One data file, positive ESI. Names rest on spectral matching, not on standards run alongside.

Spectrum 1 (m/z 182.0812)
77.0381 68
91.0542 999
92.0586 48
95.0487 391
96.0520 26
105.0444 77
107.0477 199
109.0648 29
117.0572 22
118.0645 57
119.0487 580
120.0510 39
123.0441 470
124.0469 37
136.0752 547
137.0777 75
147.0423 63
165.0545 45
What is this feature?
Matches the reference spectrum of Tyrosine. Formula C9H11NO3, ion [M+H]+, structure NC(Cc1ccc(O)cc1)C(=O)O. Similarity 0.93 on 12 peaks. RT = 28 s.
Annotated peaks: m/z 165.0545 C9H9O3+ (loss of NH3) | m/z 136.0752 C8H10NO+ tyrosine immonium | m/z 123.0441 C7H7O2+ (loss of C2H5NO) | m/z 119.0487 C8H7O+ (loss of CH5NO2) | m/z 118.0645 C8H8N+ (loss of CH2O2 + H2O) | m/z 109.0648 C7H9O+ (loss of C2H3NO2) | m/z 95.0487 C6H7O+ (loss of C3H5NO2) | m/z 91.0542 C7H7+ benzyl/tropylium | m/z 77.0381 C6H5+ phenyl

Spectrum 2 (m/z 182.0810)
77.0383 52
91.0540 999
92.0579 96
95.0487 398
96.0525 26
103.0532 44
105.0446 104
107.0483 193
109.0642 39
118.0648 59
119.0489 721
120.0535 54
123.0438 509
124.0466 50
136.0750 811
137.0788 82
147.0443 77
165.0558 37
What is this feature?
C9H11NO3, seen as [M+H]+. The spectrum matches Tyrosine, NC(Cc1ccc(O)cc1)C(=O)O (MSI level 2). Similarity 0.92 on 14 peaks. RT = 37 s.
Annotated peaks: m/z 147.0443 C9H7O2+ (loss of H2O + NH3) | m/z 136.0750 C8H10NO+ tyrosine immonium | m/z 123.0438 C7H7O2+ (loss of C2H5NO) | m/z 119.0489 C8H7O+ (loss of CH5NO2) | m/z 118.0648 C8H8N+ (loss of CH2O2 + H2O) | m/z 109.0642 C7H9O+ (loss of C2H3NO2) | m/z 107.0483 C7H7O+ hydroxybenzyl | m/z 103.0532 C8H7+ (loss of CH5NO3) | m/z 95.0487 C6H7O+ (loss of C3H5NO2) | m/z 91.0540 C7H7+ benzyl/tropylium | m/z 77.0383 C6H5+ phenyl

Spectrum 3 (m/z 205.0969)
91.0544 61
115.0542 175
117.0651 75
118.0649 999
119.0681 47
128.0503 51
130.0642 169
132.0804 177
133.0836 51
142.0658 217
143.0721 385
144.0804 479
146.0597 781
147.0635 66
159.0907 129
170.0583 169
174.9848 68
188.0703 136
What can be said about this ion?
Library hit: Tryptophan; C11H12N2O2; [M+H]+; C(=O)(O)C(N)Cc1c[nH]c2ccccc12. No standard was run, so an isomer is possible. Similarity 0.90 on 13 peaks. RT = 98 s.
Annotated peaks: m/z 188.0703 C11H10NO2+ (loss of NH3) | m/z 159.0907 C10H11N2+ tryptophan immonium | m/z 146.0597 C9H8NO+ (loss of C2H5NO) | m/z 144.0804 C10H10N+ (loss of CH3NO2) | m/z 143.0721 C10H9N+• | m/z 142.0658 C10H8N+ (loss of CH5NO2) | m/z 132.0804 C9H10N+ (loss of C2H3NO2) | m/z 130.0642 C9H8N+ indolylmethyl (quinolinium) | m/z 118.0649 C8H8N+ (loss of C3H5NO2) | m/z 117.0651 C4H9N2O2+ (loss of C7H4) | m/z 115.0542 C9H7+ (loss of C2H6N2O2) | m/z 91.0544 C7H7+

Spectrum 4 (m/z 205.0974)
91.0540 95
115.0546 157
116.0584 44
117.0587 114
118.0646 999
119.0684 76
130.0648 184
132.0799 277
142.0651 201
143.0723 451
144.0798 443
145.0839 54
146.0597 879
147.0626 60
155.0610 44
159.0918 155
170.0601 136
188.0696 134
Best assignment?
C11H12N2O2, seen as [M+H]+. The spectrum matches Tryptophan, NC(Cc1c[nH]c2ccccc12)C(=O)O (MSI level 2). A positional isomer or stereoisomer could give the same spectrum. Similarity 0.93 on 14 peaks. RT = 99 s.
Annotated peaks: m/z 188.0696 C11H10NO2+ (loss of NH3) | m/z 170.0601 C11H8NO+ (loss of H2O + NH3) | m/z 159.0918 C10H11N2+ tryptophan immonium | m/z 146.0597 C9H8NO+ (loss of C2H5NO) | m/z 144.0798 C10H10N+ (loss of CH3NO2) | m/z 143.0723 C10H9N+• | m/z 142.0651 C10H8N+ (loss of CH5NO2) | m/z 132.0799 C9H10N+ (loss of C2H3NO2) | m/z 130.0648 C9H8N+ indolylmethyl (quinolinium) | m/z 118.0646 C8H8N+ (loss of C3H5NO2) | m/z 115.0546 C9H7+ (loss of C2H6N2O2) | m/z 91.0540 C7H7+

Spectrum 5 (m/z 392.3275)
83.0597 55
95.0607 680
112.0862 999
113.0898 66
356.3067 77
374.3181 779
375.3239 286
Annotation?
Likely formula C23H41N3O2 ([M+H]+, ion C23H42N3O2+). Confidence 0.97. RT = 344 s.
Annotated peaks: m/z 356.3067 C23H38N3+ (loss of 2 H2O) | m/z 112.0862 C5H10N3+ | m/z 95.0607 C5H7N2+ | m/z 83.0597 C4H7N2+

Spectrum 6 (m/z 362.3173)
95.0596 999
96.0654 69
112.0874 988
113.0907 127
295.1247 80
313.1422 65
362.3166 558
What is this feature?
Likely formula C22H39N3O ([M+H]+, ion C22H40N3O+). Confidence 1.00. RT = 395 s.
Annotated peaks: m/z 362.3166 precursor | m/z 112.0874 C5H10N3+ | m/z 95.0596 C5H7N2+

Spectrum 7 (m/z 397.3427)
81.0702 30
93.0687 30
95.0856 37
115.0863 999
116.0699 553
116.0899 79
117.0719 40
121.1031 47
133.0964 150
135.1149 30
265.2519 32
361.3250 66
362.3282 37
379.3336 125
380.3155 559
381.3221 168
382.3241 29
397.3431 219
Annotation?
Likely formula C23H44N2O3 ([M+H]+, ion C23H45N2O3+). Confidence 0.97. RT = 396 s.
Annotated peaks: m/z 397.3431 precursor | m/z 380.3155 C23H42NO3+ (loss of NH3) | m/z 133.0964 C5H13N2O2+ | m/z 116.0699 C5H10NO2+ | m/z 115.0863 C5H11N2O+

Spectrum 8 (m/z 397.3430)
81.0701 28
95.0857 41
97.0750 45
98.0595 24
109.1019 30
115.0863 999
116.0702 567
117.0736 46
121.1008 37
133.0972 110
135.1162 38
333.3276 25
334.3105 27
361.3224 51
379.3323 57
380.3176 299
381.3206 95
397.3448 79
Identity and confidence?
Likely formula C23H44N2O3 ([M+H]+, ion C23H45N2O3+). Class: Carboxylic acids and derivatives. Confidence 0.99. RT = 398 s.
Annotated peaks: m/z 397.3448 precursor | m/z 379.3323 C23H43N2O2+ (loss of H2O) | m/z 133.0972 C5H13N2O2+ | m/z 116.0702 C5H10NO2+ | m/z 115.0863 C5H11N2O+ | m/z 97.0750 C5H9N2+ | m/z 95.0857 C7H11+

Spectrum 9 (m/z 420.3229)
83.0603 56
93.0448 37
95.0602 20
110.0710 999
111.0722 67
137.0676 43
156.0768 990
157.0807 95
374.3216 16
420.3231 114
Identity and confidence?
Composition C24H42N3O3+; not identified further. Class: Carboxylic acids and derivatives. Confidence 1.00. RT = 398 s.
Annotated peaks: m/z 420.3231 precursor | m/z 156.0768 C6H10N3O2+ | m/z 110.0710 C5H8N3+ | m/z 83.0603 C4H7N2+

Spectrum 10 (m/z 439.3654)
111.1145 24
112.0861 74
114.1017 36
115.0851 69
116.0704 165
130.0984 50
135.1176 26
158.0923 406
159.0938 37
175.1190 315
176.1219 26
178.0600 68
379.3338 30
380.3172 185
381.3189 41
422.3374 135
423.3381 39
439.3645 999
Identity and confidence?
Composition C24H47N4O3+; not identified further. Confidence 1.00. RT = 400 s.
Annotated peaks: m/z 439.3645 precursor | m/z 422.3374 C24H44N3O3+ (loss of NH3) | m/z 178.0600 C8H8N3O2+ | m/z 175.1190 C6H15N4O2+ | m/z 158.0923 C6H12N3O2+ | m/z 116.0704 C5H10NO2+ | m/z 114.1017 C5H12N3+ | m/z 112.0861 C5H10N3+

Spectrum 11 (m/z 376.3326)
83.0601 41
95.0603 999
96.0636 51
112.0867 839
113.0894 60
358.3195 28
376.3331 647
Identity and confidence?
Composition C23H42N3O+; not identified further. Confidence 1.00. RT = 406 s.
Annotated peaks: m/z 376.3331 precursor | m/z 112.0867 C5H10N3+ | m/z 95.0603 C5H7N2+ | m/z 83.0601 C4H7N2+

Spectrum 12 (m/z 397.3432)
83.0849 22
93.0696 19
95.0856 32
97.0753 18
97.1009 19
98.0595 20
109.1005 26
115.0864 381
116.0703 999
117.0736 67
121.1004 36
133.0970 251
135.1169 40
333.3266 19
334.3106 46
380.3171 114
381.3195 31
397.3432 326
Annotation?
Composition C23H45N2O3+; not identified further. Confidence 1.00. RT = 413 s.
Annotated peaks: m/z 397.3432 precursor | m/z 334.3106 C22H40NO+ (loss of CH5NO2) | m/z 133.0970 C5H13N2O2+ | m/z 116.0703 C5H10NO2+ | m/z 115.0864 C5H11N2O+

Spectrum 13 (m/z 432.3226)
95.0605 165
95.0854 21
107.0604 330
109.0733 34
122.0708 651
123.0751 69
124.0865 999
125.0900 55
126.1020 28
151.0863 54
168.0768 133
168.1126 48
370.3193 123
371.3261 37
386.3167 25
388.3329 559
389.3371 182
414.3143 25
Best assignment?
Likely formula C25H41N3O3 ([M+H]+, ion C25H42N3O3+). Confidence 0.96. RT = 416 s.
Annotated peaks: m/z 388.3329 C24H42N3O+ (loss of CO2) | m/z 370.3193 C24H40N3+ (loss of CH2O3) | m/z 168.1126 C8H14N3O+ | m/z 168.0768 C7H10N3O2+ | m/z 151.0863 C8H11N2O+ | m/z 124.0865 C6H10N3+ | m/z 122.0708 C6H8N3+ | m/z 107.0604 C6H7N2+ | m/z 95.0605 C5H7N2+

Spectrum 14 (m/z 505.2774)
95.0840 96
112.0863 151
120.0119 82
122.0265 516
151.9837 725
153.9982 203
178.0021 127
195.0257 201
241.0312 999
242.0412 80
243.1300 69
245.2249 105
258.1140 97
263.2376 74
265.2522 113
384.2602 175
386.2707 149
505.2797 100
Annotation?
Likely formula C24H44N2O5S2 ([M+H]+, ion C24H45N2O5S2+). Confidence 0.97. RT = 424 s.
Annotated peaks: m/z 505.2797 precursor | m/z 386.2707 C21H40NO3S+ | m/z 265.2522 C18H33O+ | m/z 263.2376 C18H31O+ | m/z 245.2249 C18H29+ | m/z 153.9982 C3H8NO2S2+ | m/z 151.9837 C3H6NO2S2+ | m/z 122.0265 C3H8NO2S+ | m/z 120.0119 C3H6NO2S+

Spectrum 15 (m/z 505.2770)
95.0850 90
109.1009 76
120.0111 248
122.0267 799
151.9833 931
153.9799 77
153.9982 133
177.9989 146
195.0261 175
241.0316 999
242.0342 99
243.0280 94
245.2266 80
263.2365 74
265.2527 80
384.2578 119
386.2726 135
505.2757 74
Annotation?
Likely formula C24H44N2O5S2 ([M+H]+, ion C24H45N2O5S2+). Confidence 0.99. RT = 426 s.
Annotated peaks: m/z 505.2757 precursor | m/z 386.2726 C21H40NO3S+ | m/z 265.2527 C18H33O+ | m/z 263.2365 C18H31O+ | m/z 245.2266 C18H29+ | m/z 177.9989 C5H8NO2S2+ | m/z 153.9982 C3H8NO2S2+ | m/z 153.9799 C2H4NO5S+ | m/z 151.9833 C3H6NO2S2+ | m/z 122.0267 C3H8NO2S+ | m/z 120.0111 C3H6NO2S+ | m/z 109.1009 C8H13+ | m/z 95.0850 C7H11+

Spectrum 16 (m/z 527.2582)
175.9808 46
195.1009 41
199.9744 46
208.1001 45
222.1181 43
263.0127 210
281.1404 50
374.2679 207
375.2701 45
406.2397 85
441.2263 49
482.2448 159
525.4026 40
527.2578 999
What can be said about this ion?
Likely formula C24H44N2O5S2 ([M+Na]+, ion C24H44N2NaO5S2+). This ion alone may not settle the call. Confidence 0.92. RT = 427 s.
Annotated peaks: m/z 527.2578 precursor | m/z 374.2679 C23H36NO3+ | m/z 281.1404 C12H25O5S+ | m/z 222.1181 C12H18N2S+• | m/z 208.1001 C8H18NO3S+ | m/z 195.1009 C11H15O3+ | m/z 175.9808 C3H7NNaO2S2+

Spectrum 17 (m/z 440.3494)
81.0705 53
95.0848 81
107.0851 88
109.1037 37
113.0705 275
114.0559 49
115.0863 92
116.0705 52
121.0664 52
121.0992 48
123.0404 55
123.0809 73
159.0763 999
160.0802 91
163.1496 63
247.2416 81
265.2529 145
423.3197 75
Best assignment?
[M+H]+ of FA 18:1 amide of citrulline, C24H45N3O4; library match, given at the level the spectrum supports. Double-bond position and branching are not determined. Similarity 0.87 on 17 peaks. RT = 453 s.
Annotated peaks: m/z 423.3197 C24H43N2O4+ (loss of NH3) | m/z 265.2529 C18H33O+ | m/z 247.2416 C18H31+ | m/z 159.0763 C6H11N2O3+ | m/z 116.0705 C5H10NO2+ | m/z 115.0863 C5H11N2O+ | m/z 113.0705 C5H9N2O+ | m/z 107.0851 C8H11+ | m/z 95.0848 C7H11+ | m/z 81.0705 C6H9+

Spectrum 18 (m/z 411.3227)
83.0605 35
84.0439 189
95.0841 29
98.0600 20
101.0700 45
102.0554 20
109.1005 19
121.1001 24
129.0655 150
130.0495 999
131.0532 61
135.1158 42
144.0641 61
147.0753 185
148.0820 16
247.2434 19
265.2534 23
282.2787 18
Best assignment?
Composition C23H43N2O4+; not identified further. Confidence 1.00. RT = 461 s.
Annotated peaks: m/z 147.0753 C5H11N2O3+ | m/z 135.1158 C10H15+ | m/z 130.0495 C5H8NO3+ | m/z 129.0655 C5H9N2O2+ | m/z 101.0700 C4H9N2O+ | m/z 84.0439 C4H6NO+

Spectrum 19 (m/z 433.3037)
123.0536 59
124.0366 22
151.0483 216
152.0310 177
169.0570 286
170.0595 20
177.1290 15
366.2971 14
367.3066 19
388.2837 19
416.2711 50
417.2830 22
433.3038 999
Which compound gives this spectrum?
Likely formula C23H42N2O4 ([M+Na]+, ion C23H42N2NaO4+). This ion alone may not settle the call. Confidence 0.92. RT = 464 s.
Annotated peaks: m/z 433.3038 precursor | m/z 366.2971 C20H41NNaO3+ (loss of C3HNO) | m/z 169.0570 C5H10N2NaO3+ | m/z 152.0310 C5H7NNaO3+ | m/z 151.0483 C5H8N2NaO2+ | m/z 124.0366 C4H7NNaO2+ | m/z 123.0536 C4H8N2NaO+

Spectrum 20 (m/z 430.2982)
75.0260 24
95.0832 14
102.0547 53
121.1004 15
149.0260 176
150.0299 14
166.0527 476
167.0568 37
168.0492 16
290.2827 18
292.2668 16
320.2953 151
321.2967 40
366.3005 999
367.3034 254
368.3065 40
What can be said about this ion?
Composition C23H44NO4S+; not identified further. Confidence 0.98. RT = 466 s.
Annotated peaks: m/z 366.3005 C22H40NO3+ (loss of CH4OS) | m/z 320.2953 C21H38NO+ | m/z 166.0527 C5H12NO3S+ | m/z 149.0260 C5H9O3S+ | m/z 102.0547 C4H8NO2+

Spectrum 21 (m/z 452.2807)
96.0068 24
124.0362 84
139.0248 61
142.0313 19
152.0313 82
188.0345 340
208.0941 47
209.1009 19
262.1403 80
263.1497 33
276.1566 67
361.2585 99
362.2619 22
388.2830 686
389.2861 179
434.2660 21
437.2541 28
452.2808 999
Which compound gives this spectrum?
Likely formula C23H43NO4S ([M+Na]+, ion C23H43NNaO4S+). Confidence 0.93. RT = 469 s.
Annotated peaks: m/z 452.2808 precursor | m/z 388.2830 C22H39NNaO3+ (loss of CH4OS) | m/z 276.1566 C14H23NNaO3+ | m/z 262.1403 C13H21NNaO3+ | m/z 208.0941 C9H15NNaO3+ | m/z 152.0313 C5H7NNaO3+ | m/z 124.0362 C4H7NNaO2+

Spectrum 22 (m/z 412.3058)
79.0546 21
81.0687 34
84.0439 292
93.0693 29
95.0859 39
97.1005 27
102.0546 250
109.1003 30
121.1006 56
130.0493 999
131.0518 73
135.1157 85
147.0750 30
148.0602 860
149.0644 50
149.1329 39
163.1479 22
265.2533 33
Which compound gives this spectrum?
Composition C23H42NO5+; not identified further. Class: Carboxylic acids and derivatives. Confidence 1.00. RT = 474 s.
Annotated peaks: m/z 148.0602 C5H10NO4+ | m/z 135.1157 C10H15+ | m/z 130.0493 C5H8NO3+ | m/z 121.1006 C9H13+ | m/z 102.0546 C4H8NO2+ | m/z 84.0439 C4H6NO+

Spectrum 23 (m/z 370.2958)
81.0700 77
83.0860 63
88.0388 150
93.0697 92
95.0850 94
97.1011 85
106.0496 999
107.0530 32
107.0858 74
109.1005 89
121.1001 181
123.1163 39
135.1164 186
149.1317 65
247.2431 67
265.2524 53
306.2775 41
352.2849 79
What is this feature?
Composition C21H40NO4+; not identified further. Confidence 1.00. RT = 476 s.
Annotated peaks: m/z 352.2849 C21H38NO3+ (loss of H2O) | m/z 306.2775 C20H36NO+ (loss of CH2O2 + H2O) | m/z 265.2524 C18H33O+ | m/z 149.1317 C11H17+ | m/z 135.1164 C10H15+ | m/z 121.1001 C9H13+ | m/z 109.1005 C8H13+ | m/z 107.0858 C8H11+ | m/z 106.0496 C3H8NO3+ | m/z 97.1011 C7H13+ | m/z 95.0850 C7H11+ | m/z 93.0697 C7H9+ | m/z 88.0388 C3H6NO2+ | m/z 83.0860 C6H11+ | m/z 81.0700 C6H9+

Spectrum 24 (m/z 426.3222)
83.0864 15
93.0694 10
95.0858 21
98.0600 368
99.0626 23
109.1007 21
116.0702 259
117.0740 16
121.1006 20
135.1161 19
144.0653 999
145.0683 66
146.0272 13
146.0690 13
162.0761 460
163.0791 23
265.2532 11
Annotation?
[M+H]+ of FA 18:1 amide of aminoadipate, C24H43NO5; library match, given at the level the spectrum supports. Double-bond position and branching are not determined. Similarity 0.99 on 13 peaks. RT = 478 s.
Annotated peaks: m/z 265.2532 C18H33O+ | m/z 162.0761 C6H12NO4+ | m/z 144.0653 C6H10NO3+ | m/z 135.1161 C10H15+ | m/z 121.1006 C9H13+ | m/z 116.0702 C5H10NO2+ | m/z 109.1007 C8H13+ | m/z 98.0600 C5H8NO+ | m/z 95.0858 C7H11+ | m/z 93.0694 C7H9+

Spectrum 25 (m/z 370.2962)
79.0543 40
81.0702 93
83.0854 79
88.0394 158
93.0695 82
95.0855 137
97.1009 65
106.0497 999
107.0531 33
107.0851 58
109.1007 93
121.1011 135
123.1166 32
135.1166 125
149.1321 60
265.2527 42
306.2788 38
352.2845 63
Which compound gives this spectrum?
Composition C21H40NO4+; not identified further. Confidence 1.00. RT = 479 s.
Annotated peaks: m/z 352.2845 C21H38NO3+ (loss of H2O) | m/z 265.2527 C18H33O+ | m/z 149.1321 C11H17+ | m/z 135.1166 C10H15+ | m/z 121.1011 C9H13+ | m/z 109.1007 C8H13+ | m/z 107.0851 C8H11+ | m/z 106.0497 C3H8NO3+ | m/z 97.1009 C7H13+ | m/z 95.0855 C7H11+ | m/z 93.0695 C7H9+ | m/z 88.0394 C3H6NO2+ | m/z 83.0854 C6H11+ | m/z 81.0702 C6H9+ | m/z 79.0543 C6H7+

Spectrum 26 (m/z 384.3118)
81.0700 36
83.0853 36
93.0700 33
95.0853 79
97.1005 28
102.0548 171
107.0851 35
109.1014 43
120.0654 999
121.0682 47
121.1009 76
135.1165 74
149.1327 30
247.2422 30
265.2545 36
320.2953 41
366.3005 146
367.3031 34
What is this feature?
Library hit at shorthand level: FA 18:1 amide of threonine | C22H41NO4 | [M+H]+. The chain is known only by its carbons and double bonds. RT = 479 s.
Annotated peaks: m/z 366.3005 C22H40NO3+ (loss of H2O) | m/z 320.2953 C21H38NO+ (loss of CH2O2 + H2O) | m/z 247.2422 C18H31+ | m/z 149.1327 C11H17+ | m/z 135.1165 C10H15+ | m/z 121.1009 C9H13+ | m/z 120.0654 C4H10NO3+ | m/z 109.1014 C8H13+ | m/z 107.0851 C8H11+ | m/z 102.0548 C4H8NO2+ | m/z 97.1005 C7H13+ | m/z 95.0853 C7H11+ | m/z 93.0700 C7H9+ | m/z 83.0853 C6H11+ | m/z 81.0700 C6H9+

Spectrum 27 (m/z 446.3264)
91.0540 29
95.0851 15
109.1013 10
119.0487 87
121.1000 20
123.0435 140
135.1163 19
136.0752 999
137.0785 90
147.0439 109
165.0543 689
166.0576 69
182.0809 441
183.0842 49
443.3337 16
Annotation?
Composition C27H44NO4+; not identified further. Class: Carboxylic acids and derivatives. Confidence 1.00. RT = 495 s.
Annotated peaks: m/z 182.0809 C9H12NO3+ | m/z 165.0543 C9H9O3+ | m/z 147.0439 C9H7O2+ | m/z 136.0752 C8H10NO+ | m/z 123.0435 C7H7O2+ | m/z 119.0487 C8H7O+

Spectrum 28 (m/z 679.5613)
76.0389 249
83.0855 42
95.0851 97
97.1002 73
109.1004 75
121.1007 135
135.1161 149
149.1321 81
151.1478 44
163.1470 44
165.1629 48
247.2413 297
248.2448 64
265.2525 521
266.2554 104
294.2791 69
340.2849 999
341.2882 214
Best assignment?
Composition C40H75N2O6+; not identified further. Confidence 0.98. RT = 497 s.
Annotated peaks: m/z 340.2849 C20H38NO3+ | m/z 294.2791 C19H36NO+ | m/z 265.2525 C18H33O+ | m/z 247.2413 C18H31+ | m/z 165.1629 C12H21+ | m/z 163.1470 C12H19+ | m/z 151.1478 C11H19+ | m/z 149.1321 C11H17+ | m/z 135.1161 C10H15+ | m/z 121.1007 C9H13+ | m/z 109.1004 C8H13+ | m/z 97.1002 C7H13+ | m/z 95.0851 C7H11+ | m/z 83.0855 C6H11+ | m/z 76.0389 C2H6NO2+

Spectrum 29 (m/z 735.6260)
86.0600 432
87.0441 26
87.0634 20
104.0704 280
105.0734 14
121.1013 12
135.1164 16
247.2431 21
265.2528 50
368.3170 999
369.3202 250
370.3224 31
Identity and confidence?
Composition C44H83N2O6+; not identified further. Confidence 0.98. RT = 501 s.
Annotated peaks: m/z 368.3170 C25H40N2+• | m/z 265.2528 C18H33O+ | m/z 104.0704 C4H10NO2+ | m/z 86.0600 C4H8NO+

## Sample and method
Acquired on: maXis
Preparation in this study: Fatty acids chemically coupled to amines; crude mixtures analysed by LC-MS/MS on a Bruker maXis Q-ToF in positive mode, Kinetex polar C18 column, water/acetonitrile with 0.1% formic acid gradient.
Material: synthetic N-acyl amide mixture from C18:1 fatty acid
Run type: standard
Method: LC-MS/MS positive mode, maXis Q-ToF
Dataset: Synthetic mixtures of acyl amides
